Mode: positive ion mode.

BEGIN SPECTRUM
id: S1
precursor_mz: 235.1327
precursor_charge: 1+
* add_peak(55.0548, 57) [C4H7+]
* add_peak(67.0547, 36) [C5H7+]
* add_peak(81.0701, 84) [C6H9+]
* add_peak(84.9600, 56)
* add_peak(91.0542, 70) [C7H7+]
* add_peak(93.0702, 94) [C7H9+]
* add_peak(95.0855, 54) [C7H11+]
* add_peak(105.0698, 133) [C8H9+]
* add_peak(107.0491, 46) [C7H7O+]
* add_peak(107.0861, 43) [C8H11+]
* add_peak(109.0651, 38) [C7H9O+]
* add_peak(109.1011, 45) [C8H13+]
* add_peak(115.1482, 37)
* add_peak(119.0855, 133) [C9H11+]
* add_peak(121.0646, 59) [C8H9O+]
* add_peak(123.0798, 59) [C8H11O+]
* add_peak(129.0697, 64) [C10H9+]
* add_peak(131.0856, 50) [C10H11+]
* add_peak(133.0649, 101) [C9H9O+]
* add_peak(133.1009, 124) [C10H13+]
* add_peak(135.0798, 60) [C9H11O+]
* add_peak(143.0856, 86) [C11H11+ (C3H8O3 lost)]
* add_peak(145.1002, 46) [C11H13+ (C3H6O3 lost)]
* add_peak(147.0808, 83) [C10H11O+ (C4H8O2 lost)]
* add_peak(147.1167, 129) [C11H15+ (C3H4O3 lost)]
* add_peak(151.0751, 40) [C9H11O2+ (C5H8O lost)]
* add_peak(157.1017, 283) [C12H13+ (C2H6O3 lost)]
* add_peak(161.0599, 40) [C10H9O2+ (C4H10O lost)]
* add_peak(161.0964, 43) [C11H13O+ (C3H6O2 lost)]
* add_peak(171.1171, 98) [C13H15+ (CH2O2 + H2O lost)]
* add_peak(173.0961, 57) [C12H13O+ (C2H6O2 lost)]
* add_peak(175.1115, 425) [C12H15O+ (C2H4O2 lost)]
* add_peak(189.1269, 152) [C13H17O+ (CH2O2 lost)]
* add_peak(199.1115, 132) [C14H15O+ (2 H2O lost)]
* add_peak(217.1231, 184) [C14H17O2+ (H2O lost)]
* add_peak(235.1328, 999) [C14H19O3+ precursor]
END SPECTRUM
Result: The ion is C14H19O3+. Confidence 1.00. Elutes at 3.0 min.

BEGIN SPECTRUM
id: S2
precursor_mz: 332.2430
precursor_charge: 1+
* add_peak(55.0547, 52) [C4H7+]
* add_peak(56.0499, 15) [C3H6N+]
* add_peak(67.0547, 19) [C5H7+]
* add_peak(69.0703, 13)
* add_peak(81.0700, 45) [C6H9+]
* add_peak(83.0856, 21) [C6H11+]
* add_peak(84.0808, 126) [C5H10N+]
* add_peak(95.0855, 59) [C7H11+]
* add_peak(100.0756, 95) [C5H10NO+]
* add_peak(101.0597, 89) [C5H9O2+]
* add_peak(109.1010, 17) [C8H13+]
* add_peak(112.0756, 238) [C6H10NO+]
* add_peak(113.0789, 14)
* add_peak(130.0861, 106) [C6H12NO2+]
* add_peak(130.9219, 13)
* add_peak(138.0912, 20) [C8H12NO+]
* add_peak(161.1320, 20) [C12H17+]
* add_peak(179.1432, 53) [C12H19O+]
* add_peak(196.1694, 51) [C12H22NO+]
* add_peak(214.1801, 32) [C12H24NO2+]
* add_peak(222.0988, 31)
* add_peak(226.0940, 32)
* add_peak(250.0942, 52)
* add_peak(250.2173, 31) [C16H28NO+ (CH6O4 lost)]
* add_peak(254.0883, 61)
* add_peak(268.1055, 103)
* add_peak(269.1062, 20)
* add_peak(272.1013, 23)
* add_peak(278.0887, 26)
* add_peak(278.2113, 161) [C17H28NO2+ (3 H2O lost)]
* add_peak(296.0994, 224)
* add_peak(296.2222, 28) [C17H30NO3+ (2 H2O lost)]
* add_peak(297.1021, 31)
* add_peak(314.2324, 350) [C17H32NO4+ (H2O lost)]
* add_peak(315.2364, 37)
* add_peak(332.2431, 999) [C17H34NO5+ precursor]
END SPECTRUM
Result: Likely formula C17H33NO5 ([M+H]+, ion C17H34NO5+). Likely class: Fatty Acyls. Confidence 0.96. Elutes at 3.4 min.
Candidates for C17H33NO5 [M+H]+, with the chance of each: 11% O=C(O)CCCCCCCCCC(O)CNCCCCC(=O)O (in silico); 89% not listed

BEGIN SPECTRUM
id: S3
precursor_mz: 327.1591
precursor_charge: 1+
* add_peak(103.0539, 87) [C8H7+]
* add_peak(105.0699, 33)
* add_peak(107.0488, 31)
* add_peak(121.0648, 98) [C8H9O+]
* add_peak(131.0492, 250) [C9H7O+]
* add_peak(133.0647, 567) [C9H9O+]
* add_peak(134.0678, 23)
* add_peak(135.0803, 135) [C9H11O+]
* add_peak(137.0597, 999) [C8H9O2+]
* add_peak(138.0632, 31)
* add_peak(145.0648, 102) [C10H9O+]
* add_peak(147.0805, 29)
* add_peak(149.0597, 35)
* add_peak(151.0755, 190) [C9H11O2+]
* add_peak(157.0648, 25)
* add_peak(163.0753, 971) [C10H11O2+]
* add_peak(164.0789, 33)
* add_peak(171.0803, 26)
* add_peak(175.0754, 46) [C11H11O2+]
* add_peak(177.0912, 26)
* add_peak(187.0754, 24)
* add_peak(189.0907, 39)
* add_peak(203.1065, 35)
* add_peak(235.1110, 36)
* add_peak(245.0965, 26)
* add_peak(263.1063, 69) [C18H15O2+ (C2H8O2 lost)]
* add_peak(295.1328, 142) [C19H19O3+ (CH4O lost)]
* add_peak(327.1556, 95) [C20H23O4+ precursor]
END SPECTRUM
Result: The ion is C20H23O4+. Confidence 1.00. Elutes at 3.4 min.
Candidates, with the chance of each: 30% Secoisolariciresinol, COc1cc(CC(CO)C(CO)Cc2ccc(O)c(OC)c2)ccc1O as [M+H-2H2O]+; 3% COc1ccc2c(c1)CC(C1COc3ccc(OC)cc3C1)CO2 as [M+H]+; 67% not listed

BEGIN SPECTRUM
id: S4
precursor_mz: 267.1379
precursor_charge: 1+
* add_peak(60.8910, 22)
* add_peak(93.0702, 31)
* add_peak(97.0651, 23)
* add_peak(105.0702, 36)
* add_peak(107.0491, 999) [C7H7O+]
* add_peak(108.0523, 45)
* add_peak(121.0648, 96) [C8H9O+]
* add_peak(129.8660, 24)
* add_peak(133.0649, 340) [C9H9O+]
* add_peak(135.0806, 29)
* add_peak(145.0644, 25)
* add_peak(147.0806, 221) [C10H11O+]
* add_peak(159.0802, 146) [C11H11O+]
* add_peak(161.0949, 34)
* add_peak(173.0960, 78) [C12H13O+ (C6H6O lost)]
* add_peak(209.0779, 33)
* add_peak(253.1179, 32)
* add_peak(267.1398, 203) [C18H19O2+ precursor]
END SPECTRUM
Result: The ion is C18H19O2+. Confidence 1.00. Elutes at 3.7 min.

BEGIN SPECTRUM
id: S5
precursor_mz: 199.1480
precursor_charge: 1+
* add_peak(56.9652, 149)
* add_peak(57.9099, 55)
* add_peak(79.0543, 71) [C6H7+]
* add_peak(81.0699, 198) [C6H9+]
* add_peak(91.0438, 58)
* add_peak(91.0540, 81) [C7H7+]
* add_peak(93.0697, 67) [C7H9+]
* add_peak(97.0643, 58)
* add_peak(105.0698, 796) [C8H9+ (C7H10 lost)]
* add_peak(107.0857, 123) [C8H11+ (C7H8 lost)]
* add_peak(119.0855, 91) [C9H11+ (C6H8 lost)]
* add_peak(131.0860, 113) [C10H11+ (C5H8 lost)]
* add_peak(137.1734, 67)
* add_peak(143.0546, 88)
* add_peak(143.0855, 990) [C11H11+ (C4H8 lost)]
* add_peak(146.0668, 68)
* add_peak(155.0720, 264)
* add_peak(157.1012, 779) [C12H13+ (C3H6 lost)]
* add_peak(158.1049, 67)
* add_peak(164.0774, 579)
* add_peak(171.1169, 170) [C13H15+ (C2H4 lost)]
* add_peak(176.9813, 68)
* add_peak(199.1479, 999) [C15H19+ precursor]
END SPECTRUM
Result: The ion is C15H19+. Confidence 0.99. Elutes at 3.9 min.

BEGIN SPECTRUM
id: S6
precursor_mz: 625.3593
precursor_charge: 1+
* add_peak(55.0546, 63) [C4H7+]
* add_peak(83.0856, 114) [C6H11+]
* add_peak(231.1124, 125) [C13H15N2O2+]
* add_peak(273.1603, 68) [C16H21N2O2+]
* add_peak(285.1593, 74) [C17H21N2O2+]
* add_peak(289.1546, 99) [C16H21N2O3+]
* add_peak(301.1546, 280) [C17H21N2O3+]
* add_peak(301.9563, 63)
* add_peak(329.1498, 92) [C18H21N2O4+]
* add_peak(343.1655, 227) [C19H23N2O4+]
* add_peak(344.1730, 999) [C19H24N2O4+•]
* add_peak(345.1779, 99)
* add_peak(468.2492, 823) [C26H34N3O5+]
* add_peak(469.2479, 94)
* add_peak(573.5690, 66)
* add_peak(593.3332, 316) [C33H45N4O6+ (CH4O lost)]
* add_peak(600.9985, 67)
END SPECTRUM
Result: Likely formula C34H48N4O7 ([M+H]+, ion C34H49N4O7+). Confidence 0.97. Elutes at 3.8 min.

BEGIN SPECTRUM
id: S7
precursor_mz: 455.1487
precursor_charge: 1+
* add_peak(51.9451, 30)
* add_peak(65.0781, 24)
* add_peak(94.9113, 25)
* add_peak(107.0491, 999) [C7H7O+]
* add_peak(108.0523, 44)
* add_peak(199.0760, 38)
* add_peak(215.0712, 65) [C13H11O3+]
* add_peak(224.1385, 31)
* add_peak(239.0697, 90) [C15H11O3+]
* add_peak(251.0706, 91) [C16H11O3+]
* add_peak(255.0653, 72) [C15H11O4+]
* add_peak(267.0650, 265) [C16H11O4+]
* add_peak(349.1064, 152) [C21H17O5+]
* add_peak(350.1118, 36)
* add_peak(361.1071, 503) [C22H17O5+ (C6H6O lost)]
* add_peak(362.1107, 77)
* add_peak(379.2900, 30)
* add_peak(398.6680, 30)
* add_peak(400.8907, 30)
END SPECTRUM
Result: Likely formula C28H22O6 ([M+H]+, ion C28H23O6+). Confidence 0.99. Elutes at 3.4 min.
Candidates for C28H22O6 [M+H]+, with the chance of each: 36% Ampelopsin F, Oc1ccc(C2c3c(O)cc(O)cc3C3c4c(O)cc(O)cc4C2C3c2ccc(O)cc2)cc1; 19% Oc1ccc(CC2=C(c3cc(O)cc(O)c3)C(c3ccc(O)cc3)c3c(O)cc(O)cc32)cc1; 17% Pallidol, Oc1ccc(C2c3c(O)cc(O)cc3C3C(c4ccc(O)cc4)c4c(O)cc(O)cc4C23)cc1; 5% Ampelopsin D, Oc1ccc(C=C2c3cc(O)cc(O)c3C(c3cc(O)cc(O)c3)C2c2ccc(O)cc2)cc1; 3% Oc1ccc(C2c3cc(O)cc(O)c3C3C(c4ccc(O)cc4)c4cc(O)cc(O)c4C23)cc1; 20% not listed

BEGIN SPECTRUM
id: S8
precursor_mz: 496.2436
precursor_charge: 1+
* add_peak(70.0656, 24) [C4H8N+]
* add_peak(72.0809, 75) [C4H10N+]
* add_peak(112.1121, 67) [C7H14N+]
* add_peak(119.0489, 31) [C8H7O+]
* add_peak(121.0646, 80) [C8H9O+]
* add_peak(147.0436, 80) [C9H7O2+]
* add_peak(149.0598, 184) [C9H9O2+]
* add_peak(161.0597, 27) [C10H9O2+]
* add_peak(174.0554, 31) [C10H8NO2+]
* add_peak(175.0387, 193) [C10H7O3+]
* add_peak(191.0338, 32) [C10H7O4+]
* add_peak(216.1017, 25) [C13H14NO2+]
* add_peak(232.0966, 57) [C13H14NO3+]
* add_peak(268.0732, 55) [C16H12O4+•]
* add_peak(288.9915, 23)
* add_peak(325.1068, 141) [C19H17O5+]
* add_peak(350.1003, 40)
* add_peak(351.0855, 97) [C20H15O6+]
* add_peak(382.1634, 35)
* add_peak(407.1584, 42)
* add_peak(408.1431, 418) [C23H22NO6+ (C4H12N2 lost)]
* add_peak(409.1481, 72)
* add_peak(425.1655, 61)
* add_peak(478.2351, 39)
* add_peak(479.2157, 58)
* add_peak(496.2438, 999) [C27H34N3O6+ precursor]
END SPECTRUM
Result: Likely formula C27H33N3O6 ([M+H]+, ion C27H34N3O6+). Confidence 0.98. Elutes at 2.9 min.
Candidates for C27H33N3O6 [M+H]+, with the chance of each: 7% COc1ccc2cc1Oc1cc(cc(OC)c1O)C=CC(=O)NCCCCNCCCNC(=O)C=C2; 5% COc1cc2ccc1Oc1cc(cc(OC)c1O)C=CC(=O)NCCCCNCCCNC(=O)C=C2 (in silico); 4% COc1c2ccc(c1OC)Oc1cc(ccc1O)C=CC(=O)NCCCNCCCCNC(=O)C=C2; 84% not listed

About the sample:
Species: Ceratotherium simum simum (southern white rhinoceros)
Acquired on: Q Exactive
Sample: latitude and longitude as deposited: 32.88 N, 117.23 W; material: feces; method: C18 reverse phase, positive ESI, Q Exactive; sex: female; health: healthy; extract: methanol-water (1:1); setting: zoo
Dataset: SD Zoo - Rhino fecal samples 2019
Keywords: Rhino, fecal
Accession: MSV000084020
